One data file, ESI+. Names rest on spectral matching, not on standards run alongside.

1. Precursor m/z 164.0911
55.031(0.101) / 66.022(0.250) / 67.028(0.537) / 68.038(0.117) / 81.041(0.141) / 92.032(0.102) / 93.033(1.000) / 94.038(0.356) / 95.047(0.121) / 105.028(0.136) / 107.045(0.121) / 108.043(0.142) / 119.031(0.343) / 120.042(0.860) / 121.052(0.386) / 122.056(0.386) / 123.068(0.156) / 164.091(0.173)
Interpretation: Formula C7H9N5, ion [M+H]+. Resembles 6-dimethylaminopurine (CN(C)c1ncnc2[nH]cnc12) but not peak for peak; possibly an isomer. Observed at 31 s.
Assigned peaks: 121.052 = C5H5N4+ loss of C2H5N; 67.028 = C3H3N2+ loss of C4H7N3

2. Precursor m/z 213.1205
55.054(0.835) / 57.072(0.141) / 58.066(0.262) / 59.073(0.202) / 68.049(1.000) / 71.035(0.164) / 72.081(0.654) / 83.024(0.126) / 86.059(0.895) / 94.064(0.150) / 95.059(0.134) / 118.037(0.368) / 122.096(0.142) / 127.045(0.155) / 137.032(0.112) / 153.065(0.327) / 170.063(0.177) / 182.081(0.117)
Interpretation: C10H17N2O3+; most likely C10H16N2O3 as [M+H]+. No structure assigned. (p = 0.93). Observed at 40 s.
Assigned peaks: 182.081 = C9H12NO3+ loss of CH5N; 153.065 = C7H9N2O2+ loss of C3H8O; 122.096 = C8H12N+ loss of C2H5NO3; 95.059 = C5H7N2+; 94.064 = C6H8N+; 86.059 = C4H8NO+; 83.024 = C3H3N2O+; 72.081 = C4H10N+; 68.049 = C4H6N+; 58.066 = C3H8N+; 55.054 = C4H7+
Candidates for C10H16N2O3 [M+H]+, with the chance of each: CC(C)C1NC(=O)C2CC(O)CN2C1=O (0.49); CC(C)C1NC(=O)C2C(O)CCN2C1=O (0.10); none of these (0.41)

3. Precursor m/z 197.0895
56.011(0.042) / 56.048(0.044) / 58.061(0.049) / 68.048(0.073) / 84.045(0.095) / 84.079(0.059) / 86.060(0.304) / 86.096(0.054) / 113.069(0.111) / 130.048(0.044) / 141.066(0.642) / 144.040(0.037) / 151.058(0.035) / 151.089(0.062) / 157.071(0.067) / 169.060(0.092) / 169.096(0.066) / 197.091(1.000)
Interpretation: Ion formula C9H13N2O3+; adduct and structure open. (p = 0.99). Observed at 42 s.
Assigned peaks: 197.091 = precursor; 169.096 = C8H13N2O2+ loss of CO; 169.060 = C7H9N2O3+ loss of C2H4; 141.066 = C6H9N2O2+ loss of C3H4O; 86.060 = C4H8NO+; 84.045 = C4H6NO+; 68.048 = C4H6N+; 56.048 = C3H6N+
Candidates, with the chance of each: CC=C1NC(=O)C2CC(O)CN2C1=O as [M+H]+ (in silico) (0.11); O=C1NC(CCO)C(=O)N2CC(O)CC12 as [M+H-H2O]+ (0.05); none of these (0.84)

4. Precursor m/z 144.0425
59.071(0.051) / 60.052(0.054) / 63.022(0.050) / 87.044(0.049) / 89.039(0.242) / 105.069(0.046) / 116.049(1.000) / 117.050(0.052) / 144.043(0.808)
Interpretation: Ion formula C9H6NO+; adduct and structure open. (p = 1.00). Observed at 109 s.
Assigned peaks: 144.043 = precursor; 116.049 = C8H6N+ loss of CO; 89.039 = C7H5+ loss of C2HNO; 63.022 = C5H3+ loss of C4H3NO
Candidates, with the chance of each: Indole-2-carboxylic acid, O=C(O)c1cc2ccccc2[nH]1 as [M+H-H2O]+ (0.06); O=c1c2[nH]c3ccccc3c12 as [M+H]+ (in silico) (0.04); none of these (0.90)

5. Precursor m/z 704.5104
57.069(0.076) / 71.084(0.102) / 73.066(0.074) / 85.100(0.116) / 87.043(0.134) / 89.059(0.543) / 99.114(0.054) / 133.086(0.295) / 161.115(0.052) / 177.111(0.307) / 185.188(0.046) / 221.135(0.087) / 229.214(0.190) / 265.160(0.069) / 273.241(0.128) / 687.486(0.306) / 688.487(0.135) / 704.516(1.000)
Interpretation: Ion formula C34H74NO13+; adduct and structure open. Likely class: Organooxygen compounds. (p = 0.99). Observed at 138 s.
Assigned peaks: 704.516 = precursor; 687.486 = C34H71O13+ loss of NH3; 273.241 = C16H33O3+; 265.160 = C19H21O+; 229.214 = C14H29O2+; 221.135 = C10H21O5+; 185.188 = C12H25O+; 177.111 = C8H17O4+; 133.086 = C6H13O3+; 89.059 = C4H9O2+; 87.043 = C4H7O2+; 85.100 = C6H13+; 73.066 = C4H9O+; 71.084 = C5H11+; 57.069 = C4H9+

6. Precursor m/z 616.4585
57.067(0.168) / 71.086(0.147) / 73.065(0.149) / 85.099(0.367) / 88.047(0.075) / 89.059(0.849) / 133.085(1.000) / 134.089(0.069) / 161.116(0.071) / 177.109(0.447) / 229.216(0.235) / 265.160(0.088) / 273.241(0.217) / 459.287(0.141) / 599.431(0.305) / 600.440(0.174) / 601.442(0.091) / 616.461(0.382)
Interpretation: C30H66NO11+; most likely C30H62O11 as [M+NH4]+. No structure assigned. (p = 0.94). Observed at 139 s.
Assigned peaks: 616.461 = precursor; 599.431 = C30H63O11+ loss of NH3; 273.241 = C16H33O3+; 265.160 = C19H21O+; 229.216 = C14H29O2+; 161.116 = C8H17O3+; 133.085 = C6H13O3+; 89.059 = C4H9O2+; 73.065 = C4H9O+; 71.086 = C5H11+
Candidates for C30H62O11 [M+NH4]+, with the chance of each: CCCCCCCCCCOCCOCCOCCOCCOCCOCCOCCOCCOCCOCCO (0.46); none of these (0.54)

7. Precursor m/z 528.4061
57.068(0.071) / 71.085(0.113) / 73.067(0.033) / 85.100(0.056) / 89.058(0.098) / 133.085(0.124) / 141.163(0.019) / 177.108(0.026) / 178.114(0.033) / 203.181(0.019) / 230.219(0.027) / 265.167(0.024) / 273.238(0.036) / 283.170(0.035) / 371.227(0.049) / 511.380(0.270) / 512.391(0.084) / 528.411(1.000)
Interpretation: C26H58NO9+; most likely C26H54O9 as [M+NH4]+. No structure assigned. (p = 0.90). Observed at 140 s.
Assigned peaks: 528.411 = precursor; 511.380 = C26H55O9+ loss of NH3; 371.227 = C16H35O9+; 141.163 = C10H21+; 133.085 = C6H13O3+; 89.058 = C4H9O2+; 85.100 = C6H13+; 71.085 = C5H11+
Candidates for C26H54O9 [M+NH4]+, with the chance of each: CCCCCCCCCCOCCOCCOCCOCCOCCOCCOCCOCCO (0.49); CC(C)CCCCCCCOCCOCCOCCOCCOCCOCCOCCOCCO (0.05); none of these (0.46)

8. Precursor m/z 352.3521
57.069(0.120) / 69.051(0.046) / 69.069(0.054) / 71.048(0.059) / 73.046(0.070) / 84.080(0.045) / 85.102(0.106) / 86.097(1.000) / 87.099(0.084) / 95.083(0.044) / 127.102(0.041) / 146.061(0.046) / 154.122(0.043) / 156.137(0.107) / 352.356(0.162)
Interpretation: C23H46NO+; most likely C23H45NO as [M+H]+. No structure assigned. Likely class: Piperidines. (p = 0.93). Observed at 212 s.
Assigned peaks: 352.356 = precursor; 156.137 = C9H18NO+; 154.122 = C9H16NO+; 86.097 = C5H12N+; 85.102 = C6H13+; 84.080 = C5H10N+; 71.048 = C4H7O+; 69.069 = C5H9+; 57.069 = C4H9+
Candidates for C23H45NO [M+H]+, with the chance of each: 1-piperidin-1-yloctadecan-1-one, CCCCCCCCCCCCCCCCCC(=O)N1CCCCC1 (in silico) (0.13); none of these (0.87)

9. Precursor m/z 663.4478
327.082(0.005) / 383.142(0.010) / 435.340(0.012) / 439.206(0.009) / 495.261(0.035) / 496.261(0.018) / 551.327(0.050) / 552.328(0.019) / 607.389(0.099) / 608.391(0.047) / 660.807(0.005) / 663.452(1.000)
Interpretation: Formula C42H63O4P, ion [M+H]+. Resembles Tris(2,4-di-tert-butylphenyl)phosphate (CC(C)(C)c1ccc(OP(=O)(Oc2ccc(C(C)(C)C)cc2C(C)(C)C)Oc2ccc(C(C)(C)C)cc2C(C)(C)C)c(C(C)(C)C)c1) but not peak for peak; possibly an isomer. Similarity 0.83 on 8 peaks. Observed at 225 s.
Assigned peaks: 663.452 = precursor; 607.389 = C38H56O4P+ loss of C4H8; 551.327 = C34H48O4P+; 383.142 = C22H24O4P+

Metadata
Species: Antarctic bacteria
Acquired on: Agilent QTOF
Study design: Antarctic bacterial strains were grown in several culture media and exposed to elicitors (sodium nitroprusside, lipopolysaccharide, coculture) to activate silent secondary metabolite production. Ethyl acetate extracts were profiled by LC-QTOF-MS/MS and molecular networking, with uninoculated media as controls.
Medium: M1
Treatment: sodium nitroprusside (SNP)
Dataset: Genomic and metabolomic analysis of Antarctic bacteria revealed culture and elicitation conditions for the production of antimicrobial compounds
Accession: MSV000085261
